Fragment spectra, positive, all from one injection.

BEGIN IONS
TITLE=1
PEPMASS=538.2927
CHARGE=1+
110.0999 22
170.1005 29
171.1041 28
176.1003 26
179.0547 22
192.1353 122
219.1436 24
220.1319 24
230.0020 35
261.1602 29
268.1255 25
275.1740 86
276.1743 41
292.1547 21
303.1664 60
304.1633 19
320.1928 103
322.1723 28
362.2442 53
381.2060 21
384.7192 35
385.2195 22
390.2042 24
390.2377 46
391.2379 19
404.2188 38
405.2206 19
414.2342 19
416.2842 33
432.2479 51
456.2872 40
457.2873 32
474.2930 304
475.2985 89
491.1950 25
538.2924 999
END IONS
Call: C25H45N3O6S, [M+Na]+: Carmaphycin A or an isomer (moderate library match). N(C(=O)C(CCS(C)=O)NC(=O)C(NC(=O)CCCCC)C(C)C)C(CC(C)C)C(=O)C1(C)CO1. Class: Carboxylic acids and derivatives. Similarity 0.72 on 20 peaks. Eluted at 197 s.
Assigned peaks: 179.0547 C6H11O6+; 303.1664 C15H24N2NaO3+; 320.1928 C15H27N3NaO3+; 322.1723 C14H25N3NaO4+; 474.2930 C24H41N3NaO5+; 538.2924 C25H45N3NaO6S+ precursor

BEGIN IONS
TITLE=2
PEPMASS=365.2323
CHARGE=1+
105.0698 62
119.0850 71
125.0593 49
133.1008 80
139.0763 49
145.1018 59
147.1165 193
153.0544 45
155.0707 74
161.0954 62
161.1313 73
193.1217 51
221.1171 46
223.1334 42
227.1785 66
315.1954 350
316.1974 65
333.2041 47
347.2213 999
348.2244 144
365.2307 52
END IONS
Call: Likely formula C21H32O5 ([M+H]+, ion C21H33O5+). (p = 0.85). Eluted at 197 s.
Assigned peaks: 105.0698 C8H9+; 119.0850 C9H11+; 125.0593 C7H9O2+; 133.1008 C10H13+; 139.0763 C8H11O2+; 145.1018 C11H13+; 147.1165 C11H15+; 153.0544 C8H9O3+; 155.0707 C8H11O3+; 161.0954 C11H13O+; 161.1313 C12H17+; 193.1217 C12H17O2+; 221.1171 C13H17O3+; 223.1334 C13H19O3+; 227.1785 C17H23+; 315.1954 C20H27O3+; 333.2041 C20H29O4+; 347.2213 C21H31O4+; 365.2307 C21H33O5+ precursor

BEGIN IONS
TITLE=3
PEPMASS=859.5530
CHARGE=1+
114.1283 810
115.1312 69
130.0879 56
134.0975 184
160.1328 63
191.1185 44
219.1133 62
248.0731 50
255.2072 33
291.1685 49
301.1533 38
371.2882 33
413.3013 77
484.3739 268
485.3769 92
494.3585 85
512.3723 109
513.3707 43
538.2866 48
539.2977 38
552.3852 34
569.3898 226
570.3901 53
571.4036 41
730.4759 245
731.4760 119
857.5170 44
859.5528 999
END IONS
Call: Likely formula C45H74N6O10 ([M+H]+, ion C45H75N6O10+). Class: Peptidomimetics. (p = 0.92). Eluted at 198 s.
Assigned peaks: 114.1283 C7H16N+; 134.0975 C9H12N+; 160.1328 C8H18NO2+; 191.1185 C11H15N2O+; 219.1133 C12H15N2O2+; 248.0731 C4H14N3O9+; 255.2072 C14H27N2O2+; 484.3739 C26H50N3O5+; 494.3585 C27H48N3O5+; 538.2866 C25H40N5O8+; 552.3852 C26H54N3O9+; 570.3901 C33H52N3O5+; 859.5528 C45H75N6O10+ precursor

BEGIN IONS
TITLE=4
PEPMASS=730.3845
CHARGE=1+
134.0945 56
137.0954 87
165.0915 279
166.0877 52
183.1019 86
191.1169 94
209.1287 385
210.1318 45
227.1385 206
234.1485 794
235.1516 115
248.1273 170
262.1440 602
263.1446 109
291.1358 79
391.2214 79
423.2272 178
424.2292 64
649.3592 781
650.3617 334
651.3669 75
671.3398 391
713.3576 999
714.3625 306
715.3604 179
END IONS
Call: Likely formula C37H52N4O8S ([M+NH4]+, ion C37H56N5O8S+). (p = 0.94). Eluted at 200 s.
Assigned peaks: 137.0954 C9H13O+; 165.0915 C10H13O2+; 183.1019 C10H15O3+; 191.1169 C11H15N2O+; 209.1287 C11H17N2O2+; 227.1385 C11H19N2O3+; 234.1485 C14H20NO2+; 248.1273 C14H18NO3+; 262.1440 C15H20NO3+; 671.3398 C36H51N2O8S+; 713.3576 C37H53N4O8S+

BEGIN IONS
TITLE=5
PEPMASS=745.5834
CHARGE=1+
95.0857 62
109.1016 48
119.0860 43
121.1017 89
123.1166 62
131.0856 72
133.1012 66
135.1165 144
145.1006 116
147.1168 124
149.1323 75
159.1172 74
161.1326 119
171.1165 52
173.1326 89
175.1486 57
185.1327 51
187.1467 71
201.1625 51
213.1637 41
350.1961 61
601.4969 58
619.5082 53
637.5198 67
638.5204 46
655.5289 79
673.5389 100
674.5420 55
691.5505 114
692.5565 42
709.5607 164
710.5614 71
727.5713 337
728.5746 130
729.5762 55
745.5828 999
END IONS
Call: Tentative composition C42H81O10+. (p = 0.77). Eluted at 213 s.
Assigned peaks: 95.0857 C7H11+; 109.1016 C8H13+; 119.0860 C9H11+; 121.1017 C9H13+; 123.1166 C9H15+; 131.0856 C10H11+; 133.1012 C10H13+; 135.1165 C10H15+; 145.1006 C11H13+; 147.1168 C11H15+; 149.1323 C11H17+; 159.1172 C12H15+; 161.1326 C12H17+; 171.1165 C13H15+; 173.1326 C13H17+; 175.1486 C13H19+; 185.1327 C14H17+; 187.1467 C14H19+; 201.1625 C15H21+; 213.1637 C16H21+; 655.5289 C42H71O5+; 673.5389 C42H73O6+; 691.5505 C42H75O7+; 709.5607 C42H77O8+; 727.5713 C42H79O9+; 745.5828 C42H81O10+ precursor

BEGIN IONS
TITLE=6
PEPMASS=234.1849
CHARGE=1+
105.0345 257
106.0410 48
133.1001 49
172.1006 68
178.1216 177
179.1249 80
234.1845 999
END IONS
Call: Likely formula C15H23NO ([M+H]+, ion C15H24NO+). Class: Benzene and substituted derivatives. (p = 0.95). Eluted at 270 s.
Assigned peaks: 105.0345 C7H5O+; 106.0410 C7H6O+•; 133.1001 C10H13+; 178.1216 C11H16NO+; 234.1845 C15H24NO+ precursor
Structure candidates for C15H23NO [M+H]+, most likely first: N,N-dibutylbenzamide, CCCCN(CCCC)C(=O)c1ccccc1, p=51%; none of these, p=49%

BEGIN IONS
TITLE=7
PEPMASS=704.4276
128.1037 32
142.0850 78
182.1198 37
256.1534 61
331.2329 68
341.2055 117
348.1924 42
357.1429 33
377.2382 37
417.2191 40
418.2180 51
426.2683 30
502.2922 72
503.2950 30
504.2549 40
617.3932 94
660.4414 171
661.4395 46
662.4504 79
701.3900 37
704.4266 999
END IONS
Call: No confident match or formula. Eluted at 291 s.

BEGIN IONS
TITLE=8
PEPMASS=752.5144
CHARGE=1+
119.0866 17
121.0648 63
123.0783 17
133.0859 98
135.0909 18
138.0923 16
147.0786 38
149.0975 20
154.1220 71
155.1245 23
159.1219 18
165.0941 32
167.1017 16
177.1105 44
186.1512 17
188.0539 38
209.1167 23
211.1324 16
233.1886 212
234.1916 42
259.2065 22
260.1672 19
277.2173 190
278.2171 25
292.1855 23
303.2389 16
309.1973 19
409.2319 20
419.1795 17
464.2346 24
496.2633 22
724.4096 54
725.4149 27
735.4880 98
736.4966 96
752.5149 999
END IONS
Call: Ion formula C38H74NO13+; adduct and structure open. (p = 0.99). Eluted at 318 s.
Assigned peaks: 119.0866 C9H11+; 121.0648 C8H9O+; 133.0859 C6H13O3+; 154.1220 C9H16NO+; 209.1167 C12H17O3+; 211.1324 C12H19O3+; 233.1886 C16H25O+; 259.2065 C18H27O+; 277.2173 C18H29O2+; 464.2346 C17H38NO13+; 735.4880 C38H71O13+; 752.5149 C38H74NO13+ precursor

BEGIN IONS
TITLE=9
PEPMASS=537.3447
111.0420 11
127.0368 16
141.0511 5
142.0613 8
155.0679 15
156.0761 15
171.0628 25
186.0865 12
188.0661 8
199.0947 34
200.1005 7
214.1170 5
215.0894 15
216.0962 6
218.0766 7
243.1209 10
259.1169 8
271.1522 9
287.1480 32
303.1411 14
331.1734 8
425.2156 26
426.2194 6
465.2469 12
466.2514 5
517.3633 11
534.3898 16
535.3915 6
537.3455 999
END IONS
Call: Unassigned. Eluted at 329 s.

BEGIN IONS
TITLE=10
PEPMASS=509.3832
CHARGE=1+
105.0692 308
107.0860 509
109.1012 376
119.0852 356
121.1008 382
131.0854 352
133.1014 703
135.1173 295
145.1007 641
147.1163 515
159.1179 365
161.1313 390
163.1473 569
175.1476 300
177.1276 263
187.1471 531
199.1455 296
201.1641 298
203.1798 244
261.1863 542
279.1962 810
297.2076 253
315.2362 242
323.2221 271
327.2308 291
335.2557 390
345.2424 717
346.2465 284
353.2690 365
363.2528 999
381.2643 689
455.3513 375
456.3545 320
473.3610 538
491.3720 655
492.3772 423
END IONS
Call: Likely formula C30H52O6 ([M+H]+, ion C30H53O6+). (p = 0.84). Eluted at 332 s.
Assigned peaks: 105.0692 C8H9+; 107.0860 C8H11+; 109.1012 C8H13+; 119.0852 C9H11+; 121.1008 C9H13+; 131.0854 C10H11+; 133.1014 C10H13+; 135.1173 C10H15+; 145.1007 C11H13+; 147.1163 C11H15+; 161.1313 C12H17+; 163.1473 C12H19+; 175.1476 C13H19+; 177.1276 C12H17O+; 187.1471 C14H19+; 201.1641 C15H21+; 203.1798 C15H23+; 261.1863 C17H25O2+; 279.1962 C17H27O3+; 297.2076 C17H29O4+; 323.2221 C19H31O4+; 335.2557 C21H35O3+; 353.2690 C21H37O4+; 363.2528 C22H35O4+; 381.2643 C22H37O5+; 455.3513 C30H47O3+; 473.3610 C30H49O4+; 491.3720 C30H51O5+; 492.3772 C30H52O5+•

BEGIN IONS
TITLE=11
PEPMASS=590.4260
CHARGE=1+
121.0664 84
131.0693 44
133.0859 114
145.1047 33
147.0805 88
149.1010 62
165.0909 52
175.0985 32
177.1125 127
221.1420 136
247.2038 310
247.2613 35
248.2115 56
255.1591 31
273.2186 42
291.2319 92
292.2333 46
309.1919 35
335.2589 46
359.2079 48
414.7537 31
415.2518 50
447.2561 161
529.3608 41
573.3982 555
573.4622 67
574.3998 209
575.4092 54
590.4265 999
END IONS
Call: Ion formula C31H60NO9+; adduct and structure open. (p = 0.96). Eluted at 375 s.
Assigned peaks: 131.0693 C6H11O3+; 147.0805 C10H11O+; 165.0909 C10H13O2+; 221.1420 C13H19NO2+•; 247.2038 C17H27O+; 255.1591 C14H23O4+; 291.2319 C19H31O2+; 309.1919 C14H29O7+; 359.2079 C18H31O7+; 447.2561 C22H39O9+; 573.3982 C31H57O9+; 590.4265 C31H60NO9+ precursor

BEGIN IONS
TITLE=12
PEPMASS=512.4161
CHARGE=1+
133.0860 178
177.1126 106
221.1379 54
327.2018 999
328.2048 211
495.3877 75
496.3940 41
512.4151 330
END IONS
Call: Likely formula C26H54O8 ([M+NH4]+, ion C26H58NO8+). Class: Organooxygen compounds. (p = 0.94). Eluted at 383 s.
Assigned peaks: 133.0860 C6H13O3+; 177.1126 C8H17O4+; 221.1379 C10H21O5+; 327.2018 C14H31O8+; 495.3877 C26H55O8+; 512.4151 C26H58NO8+ precursor
Structure candidates for C26H54O8 [M+NH4]+, most likely first: Dodecylheptaglycol, CCCCCCCCCCCCOCCOCCOCCOCCOCCOCCOCCO, p=18%; CCCCCCCCCCC(C)OCCOCCOCCOCCOCCOCCOCCO (in silico), p=7%; CCCCCCCC(CCCC)OCCOCCOCCOCCOCCOCCOCCO, p=6%; none of these, p=69%

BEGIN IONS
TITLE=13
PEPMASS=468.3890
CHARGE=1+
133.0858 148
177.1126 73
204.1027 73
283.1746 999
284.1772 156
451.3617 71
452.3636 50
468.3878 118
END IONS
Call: Likely formula C24H50O7 ([M+NH4]+, ion C24H54NO7+). Class: Organooxygen compounds. (p = 0.91). Eluted at 386 s.
Assigned peaks: 283.1746 C12H27O7+; 451.3617 C24H51O7+; 468.3878 C24H54NO7+ precursor
Structure candidates for C24H50O7 [M+NH4]+, most likely first: Hexaethylene glycol monododecyl ether, CCCCCCCCCCCCOCCOCCOCCOCCOCCOCCO, p=30%; CCCCCCCCCCC(C)OCCOCCOCCOCCOCCOCCO (in silico), p=7%; CC(C)CC(C)CC(CC(C)C)OCCOCCOCCOCCOCCOCCO, p=7%; none of these, p=56%

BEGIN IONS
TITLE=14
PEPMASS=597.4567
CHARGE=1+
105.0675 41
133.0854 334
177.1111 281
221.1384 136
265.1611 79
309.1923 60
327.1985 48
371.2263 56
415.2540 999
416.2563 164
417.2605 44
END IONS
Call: Likely formula C31H64O10 ([M+H]+, ion C31H65O10+). Class: Organooxygen compounds. (p = 0.93). Eluted at 419 s.
Assigned peaks: 133.0854 C6H13O3+; 177.1111 C8H17O4+; 221.1384 C10H21O5+; 309.1923 C14H29O7+; 371.2263 C16H35O9+; 415.2540 C18H39O10+
Structure candidates for C31H64O10 [M+H]+, most likely first: CCCCCCCCCCCC(C)OCCOCCOCCOCCOCCOCCOCCOCCOCCO (in silico), p=7%; CCCCCCCCCCCCCOCCOCCOCCOCCOCCOCCOCCOCCOCCO, p=6%; CCCCCCCC(CCCCC)OCCOCCOCCOCCOCCOCCOCCOCCOCCO, p=4%; none of these, p=83%

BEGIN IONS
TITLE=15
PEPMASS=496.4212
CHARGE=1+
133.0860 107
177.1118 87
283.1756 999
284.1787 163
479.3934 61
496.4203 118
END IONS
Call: Likely formula C26H54O7 ([M+NH4]+, ion C26H58NO7+). (p = 0.97). Eluted at 464 s.
Assigned peaks: 283.1756 C12H27O7+; 479.3934 C26H55O7+; 496.4203 C26H58NO7+ precursor
Structure candidates for C26H54O7 [M+NH4]+, most likely first: 3,6,9,12,15,18-Hexaoxadotriacontan-1-ol, CCCCCCCCCCCCCCOCCOCCOCCOCCOCCOCCO, p=28%; CCCCCCCCCCCCC(C)OCCOCCOCCOCCOCCOCCO (in silico), p=5%; none of these, p=67%

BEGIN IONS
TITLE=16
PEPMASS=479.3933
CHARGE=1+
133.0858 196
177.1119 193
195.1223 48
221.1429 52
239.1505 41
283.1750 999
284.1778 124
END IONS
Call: Likely formula C26H54O7 ([M+H]+, ion C26H55O7+). (p = 0.93). Eluted at 464 s.
Assigned peaks: 195.1223 C8H19O5+; 283.1750 C12H27O7+
Structure candidates for C26H54O7 [M+H]+, most likely first: CCCCCCCCCCCCC(C)OCCOCCOCCOCCOCCOCCO (in silico), p=12%; 3,6,9,12,15,18-Hexaoxadotriacontan-1-ol, CCCCCCCCCCCCCCOCCOCCOCCOCCOCCOCCO, p=12%; none of these, p=76%

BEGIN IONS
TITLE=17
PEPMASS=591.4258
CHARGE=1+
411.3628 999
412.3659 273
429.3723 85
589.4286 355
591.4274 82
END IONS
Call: Likely formula C35H58O7 ([M+H]+, ion C35H59O7+). (p = 0.94). Eluted at 466 s.
Assigned peaks: 411.3628 C29H47O+; 429.3723 C29H49O2+; 591.4274 C35H59O7+ precursor
Structure candidates for C35H58O7 [M+H]+, most likely first: CCC(CCC(C)C1CCC2C3C(=O)C=C4CC(OC5OC(CO)C(O)C(O)C5O)CCC4(C)C3CCC12C)C(C)C, p=47%; none of these, p=53%

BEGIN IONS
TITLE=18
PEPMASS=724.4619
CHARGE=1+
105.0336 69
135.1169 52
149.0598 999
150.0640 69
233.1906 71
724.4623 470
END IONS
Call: Likely formula C39H62O11 ([M+NH4]+, ion C39H66NO11+). Class: Benzene and substituted derivatives. (p = 0.96). Eluted at 470 s.
Assigned peaks: 105.0336 C7H5O+; 135.1169 C10H15+; 149.0598 C9H9O2+; 233.1906 C16H25O+; 724.4623 C39H66NO11+ precursor
Structure candidates for C39H62O11 [M+NH4]+, most likely first: CCCCCCCCc1ccc(OCCOCCOCCOCCOCCOCCOCCOCCOCCOC(=O)c2ccccc2)cc1, p=43%; CC(C)(C)CC(C)(C)c1ccc(OCCOCCOCCOCCOCCOCCOCCOCCOCCOC(=O)c2ccccc2)cc1 (in silico), p=8%; none of these, p=49%

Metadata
Sample origin: Cyanobacteria
Instrument: maXis
Data set: Cyanobacteria Plate 32 33 34
